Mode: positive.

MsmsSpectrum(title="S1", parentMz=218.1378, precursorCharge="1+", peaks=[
    (85.0286, 100, "C4H5O2+ (C6H15NO2 lost)"),
    (218.1355, 24, "precursor"),
    (137.0801, 21, "C5H13O4+ (C5H7N lost)"),
    (57.0325, 18, "C3H5O+ (C7H15NO3 lost)"),
    (149.0027, 12),
    (188.0999, 11),
    (150.0600, 10),
    (203.1306, 10),
    (62.0464, 9),
    (189.7943, 9),
    (69.0448, 9),
    (151.9459, 9),
    (106.0622, 8),
    (145.0607, 7),
    (162.0883, 7),
    (208.9693, 7),
    (210.9582, 7),
    (144.8513, 6),
    (60.0799, 6, "C3H10N+ (C7H10O4 lost)"),
    (129.1461, 6)
])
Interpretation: The ion is C10H20NO4+. RT = 449 s Energy setting: 15.

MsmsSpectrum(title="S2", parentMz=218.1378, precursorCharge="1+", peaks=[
    (85.0275, 100, "C4H5O2+ (C6H15NO2 lost)"),
    (123.0778, 24),
    (131.0477, 22),
    (84.0814, 20, "C5H10N+ (C5H10O4 lost)"),
    (129.0804, 17),
    (201.0460, 13),
    (121.0651, 10, "C8H9O+ (C2H11NO3 lost)"),
    (133.0763, 10),
    (116.9300, 9),
    (120.0512, 8),
    (203.1433, 8),
    (85.0836, 7),
    (119.0574, 7),
    (117.0563, 7),
    (134.0703, 7)
])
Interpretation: The ion is C10H20NO4+. RT = 450 s Energy setting: 15.

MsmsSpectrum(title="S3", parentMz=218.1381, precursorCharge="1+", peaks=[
    (85.0269, 100, "C4H5O2+ (C6H15NO2 lost)"),
    (119.0735, 25),
    (86.0289, 18),
    (111.0928, 18),
    (201.0434, 14),
    (191.0751, 10),
    (164.1165, 9),
    (137.9846, 8),
    (151.1466, 8),
    (144.0994, 8),
    (106.0386, 7),
    (120.0784, 6),
    (154.9947, 6),
    (162.1021, 6),
    (135.0918, 5)
])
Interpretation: The ion is C10H20NO4+. RT = 452 s Energy setting: 15.

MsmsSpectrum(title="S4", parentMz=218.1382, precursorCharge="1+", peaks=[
    (85.0269, 100, "C4H5O2+ (C6H15NO2 lost)"),
    (144.0998, 53, "C7H14NO2+ (C3H6O2 lost)"),
    (218.1374, 51, "precursor"),
    (204.0868, 49),
    (187.1121, 29),
    (146.0704, 24),
    (172.1023, 22),
    (83.0623, 22),
    (129.0778, 16),
    (144.1047, 15),
    (85.0337, 13),
    (138.0998, 12),
    (109.0733, 11),
    (164.0945, 11),
    (149.0950, 10),
    (86.0326, 10),
    (176.1038, 9),
    (180.9978, 9),
    (57.0328, 9, "C3H5O+ (C7H15NO3 lost)"),
    (161.0804, 8, "C7H13O4+ (C3H7N lost)"),
    (105.1153, 8),
    (121.0731, 7),
    (177.0545, 7)
])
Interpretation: The ion is C10H20NO4+. RT = 460 s Energy setting: 15.

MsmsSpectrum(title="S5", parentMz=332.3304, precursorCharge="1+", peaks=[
    (332.3305, 100, "precursor"),
    (240.2675, 46, "C16H34N+ (C7H8 lost)"),
    (91.0534, 21, "C7H7+"),
    (241.2712, 8)
])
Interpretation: [M]+ of C23H42N: Benzyl-dimethyl-tetradecylammonium, CCCCCCCCCCCCCC[N+](C)(C)Cc1ccccc1, or an isomer much like it. Likely class: Benzene and substituted derivatives. RT = 462 s Energy setting: 15.
Possible structures for C23H42N [M]+ (probability): Benzyl-dimethyl-tetradecylammonium, CCCCCCCCCCCCCC[N+](C)(C)Cc1ccccc1: 0.48; other: 0.52

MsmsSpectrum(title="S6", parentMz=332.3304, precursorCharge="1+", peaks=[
    (332.3307, 100, "precursor"),
    (240.2679, 44, "C16H34N+ (C7H8 lost)"),
    (91.0536, 18, "C7H7+"),
    (241.2718, 9)
])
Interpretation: [M]+ of C23H42N: Benzyl-dimethyl-tetradecylammonium, CCCCCCCCCCCCCC[N+](C)(C)Cc1ccccc1, or an isomer much like it. Likely class: Benzene and substituted derivatives. RT = 463 s Energy setting: 15.
Possible structures for C23H42N [M]+ (probability): Benzyl-dimethyl-tetradecylammonium, CCCCCCCCCCCCCC[N+](C)(C)Cc1ccccc1: 0.48; other: 0.52

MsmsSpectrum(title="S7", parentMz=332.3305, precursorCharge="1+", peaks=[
    (332.3303, 100, "precursor"),
    (240.2678, 45, "C16H34N+ (C7H8 lost)"),
    (91.0533, 23, "C7H7+"),
    (241.2704, 8),
    (92.0568, 2)
])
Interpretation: [M]+ of C23H42N: Benzyl-dimethyl-tetradecylammonium, CCCCCCCCCCCCCC[N+](C)(C)Cc1ccccc1, or an isomer much like it. Likely class: Benzene and substituted derivatives. RT = 464 s Energy setting: 15.
Possible structures for C23H42N [M]+ (probability): Benzyl-dimethyl-tetradecylammonium, CCCCCCCCCCCCCC[N+](C)(C)Cc1ccccc1: 0.48; other: 0.52

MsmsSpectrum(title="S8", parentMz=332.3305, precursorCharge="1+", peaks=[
    (332.3307, 100, "precursor"),
    (240.2679, 46, "C16H34N+ (C7H8 lost)"),
    (91.0532, 20, "C7H7+"),
    (241.2709, 9),
    (92.0565, 2)
])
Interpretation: [M]+ of C23H42N: Benzyl-dimethyl-tetradecylammonium, CCCCCCCCCCCCCC[N+](C)(C)Cc1ccccc1, or an isomer much like it. Likely class: Benzene and substituted derivatives. RT = 464 s Energy setting: 15.
Possible structures for C23H42N [M]+ (probability): Benzyl-dimethyl-tetradecylammonium, CCCCCCCCCCCCCC[N+](C)(C)Cc1ccccc1: 0.48; other: 0.52

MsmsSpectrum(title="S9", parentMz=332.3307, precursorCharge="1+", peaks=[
    (332.3302, 100, "precursor"),
    (240.2674, 49, "C16H34N+ (C7H8 lost)"),
    (91.0532, 16, "C7H7+"),
    (241.2715, 8)
])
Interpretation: [M]+ of C23H42N: Benzyl-dimethyl-tetradecylammonium, CCCCCCCCCCCCCC[N+](C)(C)Cc1ccccc1, or an isomer much like it. Likely class: Benzene and substituted derivatives. RT = 466 s Energy setting: 15.
Possible structures for C23H42N [M]+ (probability): Benzyl-dimethyl-tetradecylammonium, CCCCCCCCCCCCCC[N+](C)(C)Cc1ccccc1: 0.48; other: 0.52

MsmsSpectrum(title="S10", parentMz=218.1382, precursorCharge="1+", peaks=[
    (85.0274, 100, "C4H5O2+ (C6H15NO2 lost)"),
    (218.1384, 19, "precursor"),
    (161.0970, 12),
    (149.0954, 11),
    (106.0755, 11),
    (146.1057, 11),
    (201.1040, 11),
    (57.0318, 10, "C3H5O+ (C7H15NO3 lost)"),
    (159.0619, 9),
    (77.0366, 8, "C6H5+ (C4H15NO4 lost)"),
    (129.0722, 8),
    (136.0987, 7),
    (158.0232, 7),
    (93.0569, 7),
    (131.0696, 6, "C6H11O3+ (C4H9NO lost)"),
    (144.1024, 6, "C7H14NO2+ (C3H6O2 lost)"),
    (155.0754, 6),
    (132.0521, 6),
    (109.1022, 5, "C8H13+ (C2H7NO4 lost)"),
    (86.0285, 5),
    (119.0851, 4, "C9H11+ (CH9NO4 lost)"),
    (185.1361, 4),
    (191.0830, 4)
])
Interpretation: The ion is C10H20NO4+. RT = 468 s Energy setting: 15.

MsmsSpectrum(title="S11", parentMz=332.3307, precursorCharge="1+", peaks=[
    (332.3309, 100, "precursor"),
    (240.2678, 41, "C16H34N+ (C7H8 lost)"),
    (119.0844, 28, "C9H11+"),
    (91.0532, 27, "C7H7+"),
    (212.2360, 7, "C14H30N+ (C9H12 lost)"),
    (117.0686, 6, "C9H9+"),
    (241.2729, 3),
    (120.0883, 3)
])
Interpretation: The ion is C23H42N+. Likely class: Benzene and substituted derivatives. RT = 468 s Energy setting: 15.

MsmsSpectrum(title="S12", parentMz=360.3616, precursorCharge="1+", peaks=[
    (360.3620, 100, "precursor"),
    (268.2989, 36, "C18H38N+ (C7H8 lost)"),
    (91.0532, 24, "C7H7+"),
    (119.0849, 23, "C9H11+"),
    (269.3011, 6),
    (240.2670, 6, "C16H34N+ (C9H12 lost)"),
    (117.0687, 5, "C9H9+"),
    (242.2832, 2, "C16H36N+ (C9H10 lost)"),
    (269.3064, 2),
    (103.0540, 2, "C8H7+"),
    (104.0593, 2),
    (92.0562, 2),
    (120.0856, 2),
    (133.1032, 2)
])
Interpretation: The ion is C25H46N+. Likely class: Benzene and substituted derivatives. RT = 468 s Energy setting: 15.

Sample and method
Instrument: Waters SYNAPT G2-S
